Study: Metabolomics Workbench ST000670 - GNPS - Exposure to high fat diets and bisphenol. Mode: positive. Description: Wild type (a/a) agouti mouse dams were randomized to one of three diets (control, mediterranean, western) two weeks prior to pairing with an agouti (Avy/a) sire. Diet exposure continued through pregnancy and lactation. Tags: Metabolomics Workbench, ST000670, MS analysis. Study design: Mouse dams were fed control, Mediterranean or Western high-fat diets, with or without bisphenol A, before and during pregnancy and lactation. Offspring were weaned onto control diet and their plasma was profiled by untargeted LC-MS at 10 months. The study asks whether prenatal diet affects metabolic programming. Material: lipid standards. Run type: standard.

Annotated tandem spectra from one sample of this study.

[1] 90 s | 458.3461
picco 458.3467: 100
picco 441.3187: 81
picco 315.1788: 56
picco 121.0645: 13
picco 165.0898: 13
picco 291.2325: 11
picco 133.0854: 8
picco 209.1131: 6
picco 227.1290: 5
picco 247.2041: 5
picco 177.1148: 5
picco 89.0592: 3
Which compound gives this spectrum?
Ion C25H48NO6+, likely [M+NH4]+ of C25H44O6; structure open.
Peak formulas, by exact mass: 121.0645: C8H9O+; 227.1290: C12H19O4+; 247.2041: C17H27O+; 315.1788: C16H27O6+ (loss of C9H21N); 441.3187: C25H45O6+ (loss of NH3); 458.3467: C25H48NO6+ precursor
Ranked candidates for C25H44O6 [M+NH4]+: CCCCCCC(C)(C)c1ccc(OCCOCCOCCOCCOCCO)cc1, p=50%; CCCCCCCCCc1ccc(OCCOCCOCCOCCOCCO)cc1, p=6%; CCC(C)CCC(CC)c1ccc(OCCOCCOCCOCCOCCO)cc1, p=4%; CCCCCC(C)(CC)c1ccc(OCCOCCOCCOCCOCCO)cc1, p=4%; none of these, p=36%

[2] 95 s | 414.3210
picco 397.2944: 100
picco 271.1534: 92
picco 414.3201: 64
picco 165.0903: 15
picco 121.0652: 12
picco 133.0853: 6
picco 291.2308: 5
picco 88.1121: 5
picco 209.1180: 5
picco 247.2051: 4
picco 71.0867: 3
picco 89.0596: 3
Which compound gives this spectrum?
The ion is C23H44NO5+.
Peak formulas, by exact mass: 121.0652: C8H9O+; 165.0903: C10H13O2+; 209.1180: C12H17O3+; 271.1534: C14H23O5+ (loss of C9H21N); 397.2944: C23H41O5+ (loss of NH3); 414.3201: C23H44NO5+ precursor

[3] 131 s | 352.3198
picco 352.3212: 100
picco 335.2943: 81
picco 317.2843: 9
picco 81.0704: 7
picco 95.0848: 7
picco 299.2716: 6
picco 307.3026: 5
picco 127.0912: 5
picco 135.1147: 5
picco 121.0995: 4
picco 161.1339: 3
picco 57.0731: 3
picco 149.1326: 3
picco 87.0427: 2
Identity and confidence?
The ion is C22H42NO2+.
Peak formulas, by exact mass: 81.0704: C6H9+; 95.0848: C7H11+; 299.2716: C22H35+ (loss of 2 H2O + NH3); 317.2843: C22H37O+ (loss of H2O + NH3); 335.2943: C22H39O2+ (loss of NH3); 352.3212: C22H42NO2+ precursor

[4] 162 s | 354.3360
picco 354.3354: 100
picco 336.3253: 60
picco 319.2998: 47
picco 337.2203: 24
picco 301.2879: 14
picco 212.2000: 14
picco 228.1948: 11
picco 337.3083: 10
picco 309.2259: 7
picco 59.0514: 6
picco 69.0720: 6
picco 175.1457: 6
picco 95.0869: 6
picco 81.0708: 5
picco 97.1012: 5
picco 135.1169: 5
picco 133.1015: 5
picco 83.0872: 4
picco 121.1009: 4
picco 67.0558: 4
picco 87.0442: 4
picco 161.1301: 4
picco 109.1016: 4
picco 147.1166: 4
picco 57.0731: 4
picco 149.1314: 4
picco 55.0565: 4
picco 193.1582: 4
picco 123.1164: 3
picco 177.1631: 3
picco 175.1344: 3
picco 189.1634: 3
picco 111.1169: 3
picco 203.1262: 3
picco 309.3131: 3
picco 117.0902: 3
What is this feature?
The ion is C22H44NO2+.
Peak formulas, by exact mass: 81.0708: C6H9+; 87.0442: C4H7O2+; 97.1012: C7H13+; 109.1016: C8H13+; 111.1169: C8H15+; 117.0902: C6H13O2+; 121.1009: C9H13+; 123.1164: C9H15+; 133.1015: C10H13+; 135.1169: C10H15+; 147.1166: C11H15+; 149.1314: C11H17+; 177.1631: C13H21+ (loss of C9H23NO2); 189.1634: C14H21+ (loss of C8H23NO2); 193.1582: C13H21O+ (loss of C9H23NO); 212.2000: C13H26NO+ (loss of C9H18O); 228.1948: C13H26NO2+ (loss of C9H18); 301.2879: C22H37+ (loss of 2 H2O + NH3); 309.3131: C21H41O+ (loss of CH3NO); 319.2998: C22H39O+ (loss of H2O + NH3); 336.3253: C22H42NO+ (loss of H2O); 337.3083: C22H41O2+ (loss of NH3); 354.3354: C22H44NO2+ precursor

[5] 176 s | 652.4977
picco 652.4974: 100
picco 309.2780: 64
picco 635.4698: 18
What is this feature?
Ion C34H70NO10+, likely [M+NH4]+ of C34H66O10; structure open.
Peak formulas, by exact mass: 309.2780: C20H37O2+; 635.4698: C34H67O10+ (loss of NH3); 652.4974: C34H70NO10+ precursor
Ranked candidates for C34H66O10 [M+NH4]+: CCCCCCCCC=CCCCCCCCC(=O)OCCOCCOCCOCCOCCOCCOCCOCCO, p=46%; none of these, p=54%

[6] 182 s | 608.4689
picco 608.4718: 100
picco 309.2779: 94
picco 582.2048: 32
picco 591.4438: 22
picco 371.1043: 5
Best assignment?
Ion C32H66NO9+, likely [M+NH4]+ of C32H62O9; structure open. Likely class: Fatty Acyls.
Peak formulas, by exact mass: 309.2779: C20H37O2+; 591.4438: C32H63O9+ (loss of NH3); 608.4718: C32H66NO9+ precursor
Ranked candidates for C32H62O9 [M+NH4]+: CCCCCCCCC=CCCCCCCCC(=O)OCCOCCOCCOCCOCCOCCOCCO (in silico), p=16%; none of these, p=84%

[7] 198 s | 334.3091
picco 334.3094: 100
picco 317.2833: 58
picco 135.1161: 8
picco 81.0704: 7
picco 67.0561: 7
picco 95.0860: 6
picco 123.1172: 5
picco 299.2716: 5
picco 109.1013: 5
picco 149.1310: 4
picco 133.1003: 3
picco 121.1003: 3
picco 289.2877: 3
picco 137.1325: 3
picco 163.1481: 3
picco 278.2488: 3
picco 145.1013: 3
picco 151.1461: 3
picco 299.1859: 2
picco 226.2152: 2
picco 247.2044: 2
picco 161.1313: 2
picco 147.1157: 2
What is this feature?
The ion is C22H40NO+.
Peak formulas, by exact mass: 81.0704: C6H9+; 95.0860: C7H11+; 109.1013: C8H13+; 121.1003: C9H13+; 123.1172: C9H15+; 133.1003: C10H13+; 135.1161: C10H15+ (loss of C12H25NO); 137.1325: C10H17+ (loss of C12H23NO); 145.1013: C11H13+ (loss of C11H27NO); 163.1481: C12H19+ (loss of C10H21NO); 278.2488: C18H32NO+ (loss of C4H8); 289.2877: C21H37+ (loss of CH3NO); 299.2716: C22H35+ (loss of H2O + NH3); 317.2833: C22H37O+ (loss of NH3); 334.3094: C22H40NO+ precursor

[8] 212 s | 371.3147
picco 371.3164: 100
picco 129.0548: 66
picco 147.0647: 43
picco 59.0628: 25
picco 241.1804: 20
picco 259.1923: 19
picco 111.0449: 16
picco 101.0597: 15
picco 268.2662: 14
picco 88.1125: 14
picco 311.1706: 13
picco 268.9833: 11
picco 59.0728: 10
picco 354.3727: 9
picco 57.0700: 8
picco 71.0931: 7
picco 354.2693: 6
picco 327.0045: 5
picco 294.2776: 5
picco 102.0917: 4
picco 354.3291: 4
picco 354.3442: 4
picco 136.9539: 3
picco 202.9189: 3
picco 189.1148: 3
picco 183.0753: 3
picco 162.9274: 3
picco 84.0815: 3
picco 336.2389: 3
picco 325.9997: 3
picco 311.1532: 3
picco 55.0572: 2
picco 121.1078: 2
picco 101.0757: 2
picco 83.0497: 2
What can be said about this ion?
The ion is C22H43O4+.
Peak formulas, by exact mass: 57.0700: C4H9+; 101.0597: C5H9O2+; 111.0449: C6H7O2+; 129.0548: C6H9O3+; 147.0647: C6H11O4+; 241.1804: C14H25O3+ (loss of C8H18O); 371.3164: C22H43O4+ precursor
